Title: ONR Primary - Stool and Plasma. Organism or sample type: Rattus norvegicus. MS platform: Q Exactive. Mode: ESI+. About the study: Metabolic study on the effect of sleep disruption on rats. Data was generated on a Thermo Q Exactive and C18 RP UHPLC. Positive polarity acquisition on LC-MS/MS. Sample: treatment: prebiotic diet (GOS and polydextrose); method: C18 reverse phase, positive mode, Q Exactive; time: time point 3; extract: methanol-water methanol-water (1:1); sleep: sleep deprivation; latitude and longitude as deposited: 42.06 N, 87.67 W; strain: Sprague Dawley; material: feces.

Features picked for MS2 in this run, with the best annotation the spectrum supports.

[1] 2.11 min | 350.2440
70.066 (3), 72.081 (4), 86.097 (6, C5H12N+), 107.049 (11, C7H7O+), 128.107 (8, C7H14NO+), 147.113 (2), 149.060 (3), 173.128 (7, C8H17N2O2+), 201.123 (2), 206.117 (100, C12H16NO2+), 207.121 (6), 333.214 (3), 350.244 (67, precursor)
Ion C19H32N3O3+, likely [M+H]+ of C19H31N3O3; structure open.
Possible structures for C19H31N3O3 [M+H]+ (probability): 17% CCC(=O)NCCCCNCCCNC(=O)CCc1ccc(O)cc1 (in silico); 83% something else

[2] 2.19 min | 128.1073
60.045 (5, C2H6NO+ (loss of C5H8)), 69.071 (20, C5H9+ (loss of C2H5NO)), 82.066 (4), 84.081 (9, C5H10N+ (loss of C2H4O)), 86.097 (100, C5H12N+ (loss of C2H2O)), 87.100 (2), 100.025 (2), 112.112 (4), 128.107 (19, precursor)
Composition C7H14NO+; not identified further.
Possible structures for C7H13NO [M+H]+ (probability): 30% N-pent-4-enylacetamide, C=CCCCNC(C)=O; 3% N-[(E)-pent-2-en-2-yl]acetamide, CCC=C(C)NC(C)=O; 67% something else

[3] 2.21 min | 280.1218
70.066 (32, C4H8N+), 72.082 (13, C4H10N+), 74.006 (14, C2H4NS+), 84.081 (6, C5H10N+), 86.097 (12, C5H12N+), 88.040 (6, C3H6NO2+), 95.086 (22, C7H11+), 120.012 (100, C3H6NO2S+), 123.081 (5, C8H11O+), 132.011 (6, C4H6NO2S+), 149.024 (6, C8H5O3+), 216.105 (15, C10H18NO2S+ (loss of CH2O2 + H2O)), 244.100 (17, C11H18NO3S+ (loss of 2 H2O)), 262.111 (11, C11H20NO4S+ (loss of H2O))
Ion C11H22NO5S+, likely [M+H]+ of C11H21NO5S; structure open. Class: Carboxylic acids and derivatives.
Possible structures for C11H21NO5S [M+H]+ (probability): 15% CCCCCC(O)C(SCC(N)C(=O)O)C(=O)O (in silico); 85% something else

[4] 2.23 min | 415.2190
70.066 (15, C4H8N+), 72.081 (12, C4H10N+), 84.081 (8, C5H10N+), 86.097 (61, C5H12N+), 116.071 (100, C5H10NO2+), 129.103 (7, C6H13N2O+), 130.050 (17, C5H8NO3+), 143.118 (20, C7H15N2O+), 169.061 (18, C7H9N2O3+), 171.113 (7, C8H15N2O2+), 187.071 (62, C7H11N2O4+), 272.161 (17, C12H22N3O4+), 282.144 (7), 300.155 (20, C13H22N3O5+)
Ion C18H31N4O7+, likely [M+H]+ of C18H30N4O7; structure open.

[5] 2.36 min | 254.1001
52.039 (2), 59.056 (1), 70.066 (2, C4H8N+), 86.097 (4, C5H12N+), 120.081 (10, C8H10N+), 141.016 (48, C4H6NaO4+), 154.084 (13, C6H13NNaO2+), 254.100 (100, precursor)
Composition C10H17NNaO5+; not identified further. Another ion of the same compound would help confirm this.

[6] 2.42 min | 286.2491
70.066 (4, C4H8N+), 72.082 (10, C4H10N+), 84.081 (5, C5H10N+), 86.097 (7, C5H12N+), 100.076 (68, C5H10NO+), 156.138 (68, C9H18NO+), 170.154 (8, C10H20NO+), 269.222 (6, C15H29N2O2+ (loss of NH3)), 286.249 (100, precursor)
Ion C15H32N3O2+, likely [M+H]+ of C15H31N3O2; structure open.
Possible structures for C15H31N3O2 [M+H]+ (probability): 9% CCCCCC(=O)NCCCCNCCCNC(C)=O (in silico); 4% CC(=O)NCCCCNCCCNC(=O)C(C)C(C)C (in silico); 4% CCCCCC(=O)NCCCNCCCCNC(C)=O (in silico); 3% CC(=O)NCCCNCCCCNC(=O)C(C)C(C)C (in silico); 80% something else

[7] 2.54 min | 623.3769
70.066 (56, C4H8N+), 86.097 (13, C5H12N+), 98.061 (20, C5H8NO+), 126.055 (39, C6H8NO2+), 195.113 (22, C10H15N2O2+), 203.102 (43, C8H15N2O4+), 275.151 (9, C14H19N4O2+), 284.737 (10), 300.155 (70, C13H22N3O5+), 397.208 (100, C18H29N4O6+), 398.212 (13), 422.125 (9), 581.526 (11)
Ion C30H51N6O8+, likely [M+H]+ of C30H50N6O8; structure open. Class: Polypeptides.

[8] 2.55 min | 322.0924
70.066 (8, C4H8N+), 71.013 (4, C3H3O2+), 72.082 (6, C4H10N+), 84.081 (6, C5H10N+), 86.097 (14), 120.081 (22, C8H10N+), 129.102 (8), 141.019 (5, C6H5O4+), 146.060 (24, C9H8NO+), 164.071 (8, C9H10NO2+), 174.055 (100, C10H8NO2+), 175.059 (5), 188.070 (8, C11H10NO2+), 206.081 (5, C11H12NO3+)
Level 4: C15H16NO7+.

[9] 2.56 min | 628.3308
70.066 (100, C4H8N+), 72.081 (13, C4H10N+), 102.055 (7, C4H8NO2+), 127.087 (16, C6H11N2O+), 132.102 (11, C6H14NO2+), 155.081 (62, C7H11N2O2+), 186.124 (25, C8H16N3O2+), 187.071 (16, C7H11N2O4+), 197.129 (15, C10H17N2O2+), 243.134 (25, C11H19N2O4+), 256.129 (9, C11H18N3O4+), 284.124 (51, C12H18N3O5+), 415.219 (83, C18H31N4O7+), 416.224 (8)
Ion C27H46N7O10+, likely [M+H]+ of C27H45N7O10; structure open. Class: Carboxylic acids and derivatives.

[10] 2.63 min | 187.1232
55.055 (6, C4H7+), 70.066 (31, C4H8N+), 72.081 (11, C4H10N+), 83.086 (11, C6H11+), 86.097 (10), 87.100 (4), 126.092 (94), 127.095 (14), 140.107 (11), 146.060 (11), 160.112 (100, C11H14N+ (loss of HCN)), 161.116 (4), 170.097 (31, C12H12N+ (loss of NH3)), 187.123 (58, precursor)
Composition C12H15N2+; not identified further. Possibly formed in the source.

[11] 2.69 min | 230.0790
70.066 (100, C4H8N+), 72.081 (15, C4H10N+), 84.082 (7, C5H10N+), 86.097 (43), 88.040 (7, C3H6NO2+), 107.050 (8, C7H7O+), 135.044 (18, C8H7O2+ (loss of C3H6NNaO)), 149.060 (16, C9H9O2+ (loss of C2H4NNaO)), 155.118 (11), 156.101 (8), 201.123 (16), 202.087 (23), 213.043 (8), 230.079 (40, precursor)
Composition C11H13NNaO3+; not identified further. Another ion of the same compound would help confirm this.

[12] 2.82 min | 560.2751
70.066 (71, C4H8N+), 72.081 (2), 86.097 (24, C5H12N+), 155.081 (4, C7H11N2O2+), 173.092 (11, C7H13N2O3+), 183.076 (6, C8H11N2O3+), 201.087 (12, C8H13N2O4+), 247.111 (100, C10H19N2O3S+), 248.114 (5), 360.196 (3)
Composition C24H42N5O8S+; not identified further. Class: Polypeptides.

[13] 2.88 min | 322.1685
71.050 (24, C4H7O+), 81.070 (41, C6H9+), 85.065 (31, C5H9O+), 87.027 (43, C4H7S+), 88.040 (23, C3H6NO2+), 105.070 (24, C8H9+), 119.086 (19, C9H11+), 123.117 (28, C9H15+), 147.117 (100, C11H15+), 165.127 (81, C11H17O+), 169.105 (18, C10H17S+), 183.138 (64, C11H19O2+), 215.110 (75, C11H19O2S+), 322.167 (26, precursor)
Ion C14H28NO5S+, likely [M+H]+ of C14H27NO5S; structure open. Class: Carboxylic acids and derivatives.

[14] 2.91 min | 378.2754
86.097 (3), 107.049 (10, C7H7O+), 149.060 (6, C9H9O2+), 156.138 (10, C9H18NO+), 206.118 (100, C12H16NO2+), 207.120 (6), 361.250 (2), 378.275 (72, precursor)
Ion C21H36N3O3+, likely [M+H]+ of C21H35N3O3; structure open. Class: Phenols.
Possible structures for C21H35N3O3 [M+H]+ (probability): 14% CCCCC(=O)NCCCCNCCCNC(=O)CCc1ccc(O)cc1 (in silico); 86% something else

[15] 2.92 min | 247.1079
70.066 (17), 86.097 (7), 124.087 (8), 130.065 (28, C9H8N+ indolylmethyl (quinolinium)), 132.080 (7, C9H10N+), 146.059 (25, C9H8NO+), 159.092 (82, C10H11N2+ tryptophan immonium), 170.060 (12, C11H8NO+ (loss of C2H7NO2)), 187.087 (9, C11H11N2O+ (loss of C2H4O2)), 188.070 (100, C11H10NO2+ (loss of C2H5NO)), 189.074 (7), 201.102 (53, C12H13N2O+ (loss of CH2O2)), 205.097 (15, C11H13N2O2+ (loss of C2H2O)), 247.108 (8, precursor)
[M+H]+, C13H14N2O3, CC(=O)NC(Cc1c[nH]c2ccccc12)C(=O)O, N-Acetyltryptophan [level 2] A positional isomer or stereoisomer could give the same spectrum. Compound class: Organic acids and derivatives > Carboxylic acids and derivatives.

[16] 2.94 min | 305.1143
101.024 (18, C4H5O3+), 130.065 (32, C9H8N+ indolylmethyl (quinolinium)), 132.081 (8, C9H10N+), 144.080 (5, C10H10N+), 146.027 (22), 146.060 (33, C9H8NO+), 159.092 (57, C10H11N2+ tryptophan immonium), 180.102 (18), 187.087 (7, C11H11N2O+), 188.071 (100, C11H10NO2+), 205.096 (8), 241.097 (18, C14H13N2O2+ (loss of CH2O2 + H2O)), 259.108 (43, C14H15N2O3+ (loss of CH2O2)), 287.103 (10, C15H15N2O4+ (loss of H2O))
2-(3-carboxypropanoylamino)-3-indol-3-ylpropanoic acid, C15H16N2O5, [M+H]+, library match (level 2). SMILES O=C(O)CCC(O)=NC(Cc1c[nH]c2ccccc12)C(=O)O. Class: Organic acids and derivatives > Carboxylic acids and derivatives.

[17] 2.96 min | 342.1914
60.082 (8, C3H10N+), 70.066 (10, C4H8N+), 85.029 (72, C4H5O2+), 86.097 (27, C5H12N+), 107.086 (22, C8H11+), 125.096 (7, C8H13O+), 135.080 (59, C9H11O+), 153.092 (17, C9H13O2+), 163.075 (50, C10H11O2+), 237.112 (100, C13H17O4+), 238.117 (7), 265.107 (6, C14H17O5+ (loss of C3H11NO)), 283.117 (25, C14H19O6+ (loss of C3H9N)), 342.191 (71, precursor)
Level 3: CAR 10:3;O2 | C17H27NO6 | [M+H]+. The places of the oxygens and of any double bond are not determined.

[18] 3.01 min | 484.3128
70.066 (74, C4H8N+), 72.081 (39, C4H10N+), 86.097 (18, C5H12N+), 120.082 (6), 136.075 (10, C8H10NO+), 212.266 (5), 215.139 (11, C10H19N2O3+), 219.114 (9, C12H15N2O2+), 220.280 (6), 221.229 (6), 229.155 (100, C11H21N2O3+), 232.776 (7), 267.117 (8), 271.126 (7)
Ion C23H42N5O6+, likely [M+H]+ of C23H41N5O6; structure open. Class: Polypeptides.

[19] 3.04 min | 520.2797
69.071 (4, C5H9+), 70.066 (4), 86.097 (100, C5H12N+), 87.100 (3), 104.053 (4), 150.058 (17, C5H12NO2S+), 171.113 (7, C8H15N2O2+), 173.128 (61, C8H17N2O2+), 201.123 (38, C9H17N2O3+), 206.117 (4), 207.080 (16, C7H15N2O3S+), 269.187 (4), 314.207 (8), 320.163 (16, C13H26N3O4S+)
Ion C22H42N5O7S+, likely [M+H]+ of C22H41N5O7S; structure open. Class: Polypeptides.

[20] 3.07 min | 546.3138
70.066 (9, C4H8N+), 72.081 (35, C4H10N+), 86.097 (34, C5H12N+), 132.102 (7, C6H14NO2+), 159.092 (10, C10H11N2+), 159.112 (52, C7H15N2O2+), 187.107 (31, C8H15N2O3+), 201.123 (100, C9H17N2O3+), 229.118 (31, C10H17N2O4+), 231.170 (13, C11H23N2O3+), 298.139 (57, C13H20N3O5+), 316.149 (10), 397.207 (18, C18H29N4O6+), 534.170 (6)
Ion C24H44N5O9+, likely [M+H]+ of C24H43N5O9; structure open.
